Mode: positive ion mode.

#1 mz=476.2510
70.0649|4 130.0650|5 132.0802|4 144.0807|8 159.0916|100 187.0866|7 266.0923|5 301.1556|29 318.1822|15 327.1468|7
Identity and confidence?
Likely formula C23H33N5O6 ([M+H]+, ion C23H34N5O6+). It comes off at 4.7 min.
Annotated peaks: m/z 318.1822 C19H26O4+•; m/z 187.0866 C11H11N2O+; m/z 159.0916 C10H11N2+; m/z 144.0807 C10H10N+; m/z 132.0802 C9H10N+; m/z 130.0650 C9H8N+; m/z 70.0649 C4H8N+

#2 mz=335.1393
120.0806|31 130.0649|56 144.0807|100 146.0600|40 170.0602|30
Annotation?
The ion is C20H19N2O3+. It comes off at 4.7 min.
Annotated peaks: m/z 170.0602 C11H8NO+; m/z 146.0600 C9H8NO+; m/z 144.0807 C10H10N+; m/z 130.0649 C9H8N+; m/z 120.0806 C8H10N+

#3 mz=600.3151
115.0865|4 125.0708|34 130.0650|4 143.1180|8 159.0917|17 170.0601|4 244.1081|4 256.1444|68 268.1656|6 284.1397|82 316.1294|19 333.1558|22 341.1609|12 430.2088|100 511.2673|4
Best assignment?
Likely formula C29H41N7O7 ([M+H]+, ion C29H42N7O7+). Class: Polypeptides. It comes off at 4.7 min.
Annotated peaks: m/z 430.2088 C21H28N5O5+; m/z 341.1609 C18H21N4O3+; m/z 333.1558 C16H21N4O4+; m/z 284.1397 C16H18N3O2+; m/z 268.1656 C13H22N3O3+; m/z 256.1444 C15H18N3O+; m/z 244.1081 C13H14N3O2+; m/z 170.0601 C11H8NO+; m/z 159.0917 C10H11N2+; m/z 143.1180 C7H15N2O+; m/z 130.0650 C9H8N+; m/z 125.0708 C6H9N2O+; m/z 115.0865 C5H11N2O+

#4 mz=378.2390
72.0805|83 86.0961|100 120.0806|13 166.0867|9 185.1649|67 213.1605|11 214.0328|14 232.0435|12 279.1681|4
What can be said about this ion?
Likely formula C20H31N3O4 ([M+H]+, ion C20H32N3O4+). It comes off at 4.7 min.
Possible structures for C20H31N3O4 [M+H]+ (probability): 0.44 Ile-Val-Phe, CCC(C)C(N)C(=O)NC(C(=O)NC(Cc1ccccc1)C(=O)O)C(C)C; 0.04 Leu-Val-Phe, CC(C)CC(N)C(=O)NC(C(=O)NC(Cc1ccccc1)C(=O)O)C(C)C; 0.03 Val-Ile-Phe, CCC(C)C(NC(=O)C(N)C(C)C)C(=O)NC(Cc1ccccc1)C(=O)O; 0.49 none of these
Annotated peaks: m/z 213.1605 C11H21N2O2+; m/z 185.1649 C10H21N2O+; m/z 166.0867 C9H12NO2+; m/z 120.0806 C8H10N+; m/z 86.0961 C5H12N+; m/z 72.0805 C4H10N+

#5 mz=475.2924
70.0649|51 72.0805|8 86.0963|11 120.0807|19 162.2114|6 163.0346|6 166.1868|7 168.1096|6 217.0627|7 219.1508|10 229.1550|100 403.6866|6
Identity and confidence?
Likely formula C25H38N4O5 ([M+H]+, ion C25H39N4O5+). It comes off at 4.7 min.
Possible structures for C25H38N4O5 [M+H]+ (probability): 0.08 CCC(C)C(NC(=O)C1CCCN1C(=O)C(Cc1ccccc1)NC(=O)C(N)C(C)C)C(=O)O (in silico); 0.07 CC(C)CC(NC(=O)C1CCCN1C(=O)C(Cc1ccccc1)NC(=O)C(N)C(C)C)C(=O)O (in silico); 0.85 none of these
Annotated peaks: m/z 229.1550 C11H21N2O3+; m/z 163.0346 C4H7N2O5+; m/z 120.0807 C8H10N+; m/z 86.0963 C5H12N+; m/z 72.0805 C4H10N+; m/z 70.0649 C4H8N+

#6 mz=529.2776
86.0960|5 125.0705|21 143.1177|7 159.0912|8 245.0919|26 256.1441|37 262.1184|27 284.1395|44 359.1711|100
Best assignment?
Likely formula C26H36N6O6 ([M+H]+, ion C26H37N6O6+). It comes off at 4.7 min.
Possible structures for C26H36N6O6 [M+H]+ (probability): 0.07 CCC(C)C(NC(=O)CN)C(=O)N1CCCC1C(=O)NC(Cc1c[nH]c2ccccc12)C(=O)NCC(=O)O (in silico); 0.07 CC(C)CC(NC(=O)CN)C(=O)N1CCCC1C(=O)NC(Cc1c[nH]c2ccccc12)C(=O)NCC(=O)O (in silico); 0.86 none of these
Annotated peaks: m/z 359.1711 C18H23N4O4+; m/z 284.1395 C16H18N3O2+; m/z 262.1184 C13H16N3O3+; m/z 256.1441 C15H18N3O+; m/z 245.0919 C13H13N2O3+; m/z 159.0912 C10H11N2+; m/z 143.1177 C7H15N2O+; m/z 125.0705 C6H9N2O+; m/z 86.0960 C5H12N+

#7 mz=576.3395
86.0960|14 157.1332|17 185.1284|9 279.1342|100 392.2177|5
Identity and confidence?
Likely formula C29H45N5O7 ([M+H]+, ion C29H46N5O7+). It comes off at 4.8 min.
Annotated peaks: m/z 392.2177 C20H30N3O5+; m/z 279.1342 C14H19N2O4+; m/z 185.1284 C9H17N2O2+; m/z 157.1332 C8H17N2O+; m/z 86.0960 C5H12N+

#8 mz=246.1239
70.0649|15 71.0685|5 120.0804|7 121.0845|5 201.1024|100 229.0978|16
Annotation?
Likely formula C13H15N3O2 ([M+H]+, ion C13H16N3O2+). It comes off at 4.9 min.
Annotated peaks: m/z 229.0978 C13H13N2O2+; m/z 201.1024 C12H13N2O+; m/z 120.0804 C8H10N+; m/z 70.0649 C4H8N+

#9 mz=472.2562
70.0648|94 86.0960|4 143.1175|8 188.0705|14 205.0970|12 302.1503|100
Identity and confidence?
Likely formula C24H33N5O5 ([M+H]+, ion C24H34N5O5+). It comes off at 4.9 min.
Possible structures for C24H33N5O5 [M+H]+ (probability): 0.13 CCC(C)C(NC(=O)CN)C(=O)N1CCCC1C(=O)NC(Cc1c[nH]c2ccccc12)C(=O)O (in silico); 0.09 CC(C)CC(NC(=O)CN)C(=O)N1CCCC1C(=O)NC(Cc1c[nH]c2ccccc12)C(=O)O (in silico); 0.78 none of these
Annotated peaks: m/z 302.1503 C16H20N3O3+; m/z 205.0970 C11H13N2O2+; m/z 188.0705 C11H10NO2+; m/z 143.1175 C7H15N2O+; m/z 86.0960 C5H12N+; m/z 70.0648 C4H8N+

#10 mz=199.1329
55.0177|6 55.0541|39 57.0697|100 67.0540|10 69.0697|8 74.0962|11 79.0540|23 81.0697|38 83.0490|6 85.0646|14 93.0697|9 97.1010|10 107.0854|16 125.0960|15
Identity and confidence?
The ion is C11H19O3+. It comes off at 5.0 min.
Annotated peaks: m/z 125.0960 C8H13O+; m/z 107.0854 C8H11+; m/z 97.1010 C7H13+; m/z 93.0697 C7H9+; m/z 85.0646 C5H9O+; m/z 83.0490 C5H7O+; m/z 81.0697 C6H9+; m/z 79.0540 C6H7+; m/z 69.0697 C5H9+; m/z 67.0540 C5H7+; m/z 57.0697 C4H9+; m/z 55.0541 C4H7+; m/z 55.0177 C3H3O+

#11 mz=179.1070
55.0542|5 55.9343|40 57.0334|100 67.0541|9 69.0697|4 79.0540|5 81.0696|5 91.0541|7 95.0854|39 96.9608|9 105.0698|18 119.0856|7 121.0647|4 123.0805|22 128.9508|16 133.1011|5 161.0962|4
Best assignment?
The ion is C11H15O2+. It comes off at 5.1 min.
Annotated peaks: m/z 161.0962 C11H13O+; m/z 133.1011 C10H13+; m/z 123.0805 C8H11O+; m/z 121.0647 C8H9O+; m/z 119.0856 C9H11+; m/z 105.0698 C8H9+; m/z 95.0854 C7H11+; m/z 91.0541 C7H7+; m/z 81.0696 C6H9+; m/z 79.0540 C6H7+; m/z 69.0697 C5H9+; m/z 67.0541 C5H7+; m/z 57.0334 C3H5O+; m/z 55.0542 C4H7+

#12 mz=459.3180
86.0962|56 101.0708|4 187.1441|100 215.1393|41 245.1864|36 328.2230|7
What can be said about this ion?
Likely formula C22H42N4O6 ([M+H]+, ion C22H43N4O6+). It comes off at 5.1 min.
Annotated peaks: m/z 328.2230 C16H30N3O4+; m/z 245.1864 C12H25N2O3+; m/z 215.1393 C10H19N2O3+; m/z 187.1441 C9H19N2O2+; m/z 101.0708 C4H9N2O+; m/z 86.0962 C5H12N+

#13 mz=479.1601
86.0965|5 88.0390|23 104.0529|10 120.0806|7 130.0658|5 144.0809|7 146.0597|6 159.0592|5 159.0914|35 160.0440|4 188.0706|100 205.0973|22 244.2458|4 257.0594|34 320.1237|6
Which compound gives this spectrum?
Likely formula C21H26N4O7S ([M+H]+, ion C21H27N4O7S+). It comes off at 5.2 min.
Possible structures for C21H26N4O7S [M+H]+ (probability): 0.22 CSCCC(NC=O)C(=O)NC(CC(=O)O)C(=O)NC(Cc1c[nH]c2ccccc12)C(=O)O (in silico); 0.78 none of these
Annotated peaks: m/z 320.1237 C15H18N3O5+; m/z 205.0973 C11H13N2O2+; m/z 188.0706 C11H10NO2+; m/z 159.0914 C10H11N2+; m/z 159.0592 C6H11N2OS+; m/z 146.0597 C9H8NO+; m/z 144.0809 C10H10N+; m/z 130.0658 C9H8N+; m/z 120.0806 C8H10N+; m/z 104.0529 C4H10NS+; m/z 88.0390 C3H6NO2+; m/z 86.0965 C5H12N+

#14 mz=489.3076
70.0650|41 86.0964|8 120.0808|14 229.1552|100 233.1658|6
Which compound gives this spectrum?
The ion is C26H41N4O5+. It comes off at 5.3 min.
Annotated peaks: m/z 229.1552 C11H21N2O3+; m/z 120.0808 C8H10N+; m/z 86.0964 C5H12N+; m/z 70.0650 C4H8N+

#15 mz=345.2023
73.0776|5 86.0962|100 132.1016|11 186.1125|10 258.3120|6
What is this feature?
The ion is C16H29N2O6+. It comes off at 5.3 min.
Annotated peaks: m/z 186.1125 C9H16NO3+; m/z 132.1016 C6H14NO2+; m/z 86.0962 C5H12N+

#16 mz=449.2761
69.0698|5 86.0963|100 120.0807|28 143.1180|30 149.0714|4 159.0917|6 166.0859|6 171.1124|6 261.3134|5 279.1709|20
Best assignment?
Likely formula C23H36N4O5 ([M+H]+, ion C23H37N4O5+). Class: Polypeptides. It comes off at 5.3 min.
Annotated peaks: m/z 279.1709 C15H23N2O3+; m/z 171.1124 C8H15N2O2+; m/z 166.0859 C9H12NO2+; m/z 159.0917 C10H11N2+; m/z 149.0714 C8H9N2O+; m/z 143.1180 C7H15N2O+; m/z 120.0807 C8H10N+; m/z 86.0963 C5H12N+; m/z 69.0698 C5H9+

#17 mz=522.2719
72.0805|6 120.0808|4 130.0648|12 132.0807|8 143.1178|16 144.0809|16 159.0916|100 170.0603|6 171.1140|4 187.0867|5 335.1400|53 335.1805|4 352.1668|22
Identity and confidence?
Likely formula C28H35N5O5 ([M+H]+, ion C28H36N5O5+). It comes off at 5.4 min.
Possible structures for C28H35N5O5 [M+H]+ (probability): 0.15 CC(C)CC(N)C(=O)NCC(=O)NC(Cc1c[nH]c2ccccc12)C(=O)NC(Cc1ccccc1)C(=O)O (in silico); 0.85 none of these
Annotated peaks: m/z 352.1668 C22H24O4+•; m/z 187.0867 C11H11N2O+; m/z 170.0603 C11H8NO+; m/z 159.0916 C10H11N2+; m/z 144.0809 C10H10N+; m/z 143.1178 C7H15N2O+; m/z 132.0807 C9H10N+; m/z 130.0648 C9H8N+; m/z 120.0808 C8H10N+; m/z 72.0805 C4H10N+

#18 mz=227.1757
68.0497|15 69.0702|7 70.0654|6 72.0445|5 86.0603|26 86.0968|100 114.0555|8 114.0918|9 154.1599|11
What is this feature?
The ion is C12H23N2O2+. It comes off at 5.5 min.
Annotated peaks: m/z 114.0918 C6H12NO+; m/z 114.0555 C5H8NO2+; m/z 86.0968 C5H12N+; m/z 86.0603 C4H8NO+; m/z 72.0445 C3H6NO+; m/z 70.0654 C4H8N+; m/z 69.0702 C5H9+; m/z 68.0497 C4H6N+

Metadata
Organism: Amycolatopsis japonicum
MS platform: Orbitrap ID-X
Preparation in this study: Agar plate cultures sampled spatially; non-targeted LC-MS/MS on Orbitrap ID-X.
Setting: agar plate
Title: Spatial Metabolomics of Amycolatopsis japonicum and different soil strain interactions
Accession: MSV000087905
